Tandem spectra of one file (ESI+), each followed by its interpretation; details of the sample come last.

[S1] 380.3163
# below 15%
163.146 123.117 [C9H15+] 263.247 378.334 175.115 362.311 175.146 255.219 140.959 149.133 [C11H17+] 331.266 125.092 95.084 [C7H11+]
# above 15% of base peak
118.085 [C5H12NO2+] 380.316 [precursor] 334.309 [C22H40NO+ (CH2O2 lost)] 109.102 245.232
Call: Ion C23H42NO3+, likely [M+H]+ of C23H41NO3; structure open. Class: Carboxylic acids and derivatives. Estimated probability 0.96. Retention time: 426 s.

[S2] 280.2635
# below 15%
123.116 [C9H15+ (C9H19NO lost)] 264.244 161.133 93.068 147.115 179.178 114.089 126.090 121.099
# above 15% of base peak
280.262 [precursor] 263.236 [C18H31O+ (NH3 lost)] 95.084 245.223 109.100 [C8H13+ (C10H21NO lost)] 137.134 83.085 [C6H11+ (C12H23NO lost)] 97.065 [C6H9O+ (C12H25N lost)] 81.069 [C6H9+ (C12H25NO lost)]
Call: The ion is C18H34NO+. Estimated probability 0.99. Retention time: 407 s.

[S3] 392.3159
# below 15%
346.310 [C23H40NO+ (CH2O2 lost)] 133.107 261.223 243.212 255.228 347.315 93.069 [C7H9+]
# above 15% of base peak
132.102 [C6H14NO2+] 86.096 [C5H12N+] 392.315 [precursor]
Call: Ion C24H42NO3+, likely [M+H]+ of C24H41NO3; structure open. Estimated probability 0.97. Retention time: 417 s.

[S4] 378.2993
# below 15%
261.222 [C18H29O+ (C5H11NO2 lost)] 243.213 332.293 333.298 95.084 228.204 201.176 240.159 [C13H22NO3+ (C10H18 lost)] 228.157 171.146 159.113 332.266 147.120 227.198 232.919 81.065
# above 15% of base peak
118.085 [C5H12NO2+] 378.305
Call: The ion is C23H40NO3+. Class: Carboxylic acids and derivatives. Estimated probability 0.96. Retention time: 405 s.

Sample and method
Species: Homo sapiens
Instrument: maXis impact HD
Preparation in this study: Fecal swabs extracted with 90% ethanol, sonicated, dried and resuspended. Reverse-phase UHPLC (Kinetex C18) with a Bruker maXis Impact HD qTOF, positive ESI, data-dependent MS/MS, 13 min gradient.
Material: stool (fecal swab)
Method: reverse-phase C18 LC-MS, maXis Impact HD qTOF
Extract: 90% ethanol-water
Data set: American Gut Phase 1 - Metabolomics
Keywords: human, stool, fecal, metabolome
Repository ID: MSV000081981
